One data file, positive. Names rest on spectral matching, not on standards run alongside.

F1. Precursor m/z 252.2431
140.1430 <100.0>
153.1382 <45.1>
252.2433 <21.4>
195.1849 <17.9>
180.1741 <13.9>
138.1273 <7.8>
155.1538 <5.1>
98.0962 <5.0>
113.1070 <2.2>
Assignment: C15H30N3+; most likely C15H29N3 as [M+H]+. No structure assigned. tR 28.4 min.

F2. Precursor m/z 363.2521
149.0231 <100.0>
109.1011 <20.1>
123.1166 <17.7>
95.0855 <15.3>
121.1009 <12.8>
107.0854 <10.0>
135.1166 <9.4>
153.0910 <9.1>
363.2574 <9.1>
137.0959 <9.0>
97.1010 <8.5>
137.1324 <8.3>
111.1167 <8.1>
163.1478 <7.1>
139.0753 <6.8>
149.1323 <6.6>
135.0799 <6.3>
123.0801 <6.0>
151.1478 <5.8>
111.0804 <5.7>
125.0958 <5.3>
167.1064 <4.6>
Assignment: C22H35O4+; most likely C22H34O4 as [M+H]+. No structure assigned. Class: Benzene and substituted derivatives. tR 28.5 min.

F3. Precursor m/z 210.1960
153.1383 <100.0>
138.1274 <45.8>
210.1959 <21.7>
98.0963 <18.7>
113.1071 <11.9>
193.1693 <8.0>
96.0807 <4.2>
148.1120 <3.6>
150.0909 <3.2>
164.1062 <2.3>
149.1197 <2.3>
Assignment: C12H24N3+; most likely C12H23N3 as [M+H]+. No structure assigned. tR 28.5 min.

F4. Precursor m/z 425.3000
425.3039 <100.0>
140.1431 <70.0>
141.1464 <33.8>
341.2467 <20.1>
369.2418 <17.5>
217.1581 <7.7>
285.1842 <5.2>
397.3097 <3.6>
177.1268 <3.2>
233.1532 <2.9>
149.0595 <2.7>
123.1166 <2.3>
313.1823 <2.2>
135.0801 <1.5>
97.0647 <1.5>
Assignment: No annotation. tR 28.7 min.

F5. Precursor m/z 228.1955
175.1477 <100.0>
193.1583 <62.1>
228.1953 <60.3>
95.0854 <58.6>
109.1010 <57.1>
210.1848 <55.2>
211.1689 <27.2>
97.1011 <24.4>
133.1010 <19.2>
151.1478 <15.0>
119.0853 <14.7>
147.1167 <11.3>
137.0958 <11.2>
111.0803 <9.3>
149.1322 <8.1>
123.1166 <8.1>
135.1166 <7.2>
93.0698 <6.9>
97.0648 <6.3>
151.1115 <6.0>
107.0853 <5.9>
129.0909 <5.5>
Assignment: Composition C13H26NO2+; not identified further. Class: Fatty Acyls. tR 29.3 min.

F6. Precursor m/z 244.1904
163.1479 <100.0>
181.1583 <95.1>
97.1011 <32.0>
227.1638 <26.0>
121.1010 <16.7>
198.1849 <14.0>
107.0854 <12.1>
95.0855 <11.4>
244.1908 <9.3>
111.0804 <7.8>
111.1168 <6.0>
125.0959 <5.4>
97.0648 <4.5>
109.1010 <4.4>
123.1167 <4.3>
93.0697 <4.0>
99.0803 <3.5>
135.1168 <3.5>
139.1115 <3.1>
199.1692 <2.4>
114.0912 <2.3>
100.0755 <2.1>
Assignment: Composition C13H26NO3+; not identified further. tR 29.3 min.

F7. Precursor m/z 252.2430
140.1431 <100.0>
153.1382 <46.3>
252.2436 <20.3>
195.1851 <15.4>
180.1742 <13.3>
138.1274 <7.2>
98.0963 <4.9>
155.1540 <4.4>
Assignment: C15H30N3+; most likely C15H29N3 as [M+H]+. No structure assigned. tR 29.5 min.

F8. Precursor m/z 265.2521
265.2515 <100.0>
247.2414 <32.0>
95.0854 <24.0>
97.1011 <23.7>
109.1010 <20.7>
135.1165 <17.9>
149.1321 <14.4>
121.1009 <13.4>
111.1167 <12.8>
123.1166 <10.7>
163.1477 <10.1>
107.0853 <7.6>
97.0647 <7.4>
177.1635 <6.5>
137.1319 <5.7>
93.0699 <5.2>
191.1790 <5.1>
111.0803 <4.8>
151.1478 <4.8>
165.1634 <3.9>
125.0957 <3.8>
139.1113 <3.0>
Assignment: Composition C18H33O+; not identified further. Class: Fatty Acyls. tR 29.6 min.

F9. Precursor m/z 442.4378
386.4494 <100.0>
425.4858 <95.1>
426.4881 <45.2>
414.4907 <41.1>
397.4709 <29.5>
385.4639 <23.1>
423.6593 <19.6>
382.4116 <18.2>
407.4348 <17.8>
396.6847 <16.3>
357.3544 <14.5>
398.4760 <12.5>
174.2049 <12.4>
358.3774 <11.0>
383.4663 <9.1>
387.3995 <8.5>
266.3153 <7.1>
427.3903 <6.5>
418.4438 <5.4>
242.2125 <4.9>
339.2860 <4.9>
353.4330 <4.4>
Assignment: Unknown. tR 29.8 min.

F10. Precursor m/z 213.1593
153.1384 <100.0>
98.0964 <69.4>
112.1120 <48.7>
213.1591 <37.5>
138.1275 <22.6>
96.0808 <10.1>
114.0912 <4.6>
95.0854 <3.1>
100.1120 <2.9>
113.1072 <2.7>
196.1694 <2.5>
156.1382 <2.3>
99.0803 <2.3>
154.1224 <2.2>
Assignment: C11H21N2O2+; most likely C11H20N2O2 as [M+H]+. No structure assigned. tR 29.9 min.

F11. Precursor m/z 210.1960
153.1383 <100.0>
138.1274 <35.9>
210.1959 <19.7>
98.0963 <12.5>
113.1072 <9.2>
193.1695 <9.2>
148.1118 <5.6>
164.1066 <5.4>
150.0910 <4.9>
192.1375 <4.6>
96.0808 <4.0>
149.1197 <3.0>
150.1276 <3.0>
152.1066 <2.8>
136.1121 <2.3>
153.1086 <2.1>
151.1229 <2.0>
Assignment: C12H24N3+; most likely C12H23N3 as [M+H]+. No structure assigned. tR 30.4 min.

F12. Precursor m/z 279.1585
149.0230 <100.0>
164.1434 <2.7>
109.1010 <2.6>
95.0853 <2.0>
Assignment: Tentative: Dibutyl phthalate (C16H22O4, [M+H]+), CCCCOC(=O)c1ccccc1C(=O)OCCCC, or a close isomer. Belongs to Benzenoids > Benzene and substituted derivatives. tR 30.5 min.

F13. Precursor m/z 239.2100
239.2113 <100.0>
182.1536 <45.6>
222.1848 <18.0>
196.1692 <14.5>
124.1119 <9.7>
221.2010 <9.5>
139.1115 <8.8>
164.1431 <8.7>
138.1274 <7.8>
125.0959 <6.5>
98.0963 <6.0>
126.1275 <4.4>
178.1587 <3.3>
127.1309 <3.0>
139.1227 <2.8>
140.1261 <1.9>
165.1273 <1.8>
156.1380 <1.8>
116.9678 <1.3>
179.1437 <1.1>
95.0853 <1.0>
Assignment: Composition C14H27N2O+; not identified further. tR 30.6 min.

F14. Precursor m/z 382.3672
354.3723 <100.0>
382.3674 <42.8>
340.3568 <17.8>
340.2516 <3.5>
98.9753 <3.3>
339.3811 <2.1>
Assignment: Composition C24H48NO2+; not identified further. tR 30.7 min.

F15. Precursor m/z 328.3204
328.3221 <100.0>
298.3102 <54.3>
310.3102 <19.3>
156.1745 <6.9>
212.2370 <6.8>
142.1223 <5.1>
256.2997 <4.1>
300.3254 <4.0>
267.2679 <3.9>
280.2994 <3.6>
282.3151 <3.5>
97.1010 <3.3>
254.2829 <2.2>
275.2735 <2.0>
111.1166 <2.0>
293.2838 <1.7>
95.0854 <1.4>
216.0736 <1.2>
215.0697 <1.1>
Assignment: C20H42NO2+; most likely C20H41NO2 as [M+H]+. No structure assigned. tR 31.1 min.

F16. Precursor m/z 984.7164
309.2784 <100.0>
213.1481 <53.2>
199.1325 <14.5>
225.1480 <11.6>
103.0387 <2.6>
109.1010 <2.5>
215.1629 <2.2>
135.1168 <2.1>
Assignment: No confident match or formula. tR 31.2 min.

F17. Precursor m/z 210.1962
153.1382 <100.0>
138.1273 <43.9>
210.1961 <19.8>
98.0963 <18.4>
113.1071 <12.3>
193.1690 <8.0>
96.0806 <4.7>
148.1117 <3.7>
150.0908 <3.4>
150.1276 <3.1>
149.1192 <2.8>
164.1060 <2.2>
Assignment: C12H24N3+; most likely C12H23N3 as [M+H]+. No structure assigned. tR 31.4 min.

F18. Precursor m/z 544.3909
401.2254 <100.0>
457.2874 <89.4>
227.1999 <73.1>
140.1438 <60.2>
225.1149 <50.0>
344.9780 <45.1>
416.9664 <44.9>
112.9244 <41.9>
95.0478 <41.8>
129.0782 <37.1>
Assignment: Not annotated. tR 31.6 min.

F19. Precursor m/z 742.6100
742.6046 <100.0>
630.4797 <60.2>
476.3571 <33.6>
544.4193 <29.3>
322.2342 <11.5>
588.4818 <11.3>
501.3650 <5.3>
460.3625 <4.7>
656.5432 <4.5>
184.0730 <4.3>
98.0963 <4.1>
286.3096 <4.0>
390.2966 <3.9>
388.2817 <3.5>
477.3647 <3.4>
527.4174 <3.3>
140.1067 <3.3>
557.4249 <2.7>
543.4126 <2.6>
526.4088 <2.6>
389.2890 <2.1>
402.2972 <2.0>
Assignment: Unknown. tR 31.7 min.

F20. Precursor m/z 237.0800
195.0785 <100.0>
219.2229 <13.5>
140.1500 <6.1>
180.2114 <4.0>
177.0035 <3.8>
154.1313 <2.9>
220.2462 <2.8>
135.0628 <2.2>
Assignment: Unassigned. tR 32.1 min.

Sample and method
Source: Homo sapiens
MS platform: LTQ Orbitrap Velos
Run details: treatment: icMERS-CoV infection; time: 48 h; material: primary human airway epithelial cells; method: lipidomics LC-MS/MS positive mode, HSS T3 column, LTQ Orbitrap Velos
Study: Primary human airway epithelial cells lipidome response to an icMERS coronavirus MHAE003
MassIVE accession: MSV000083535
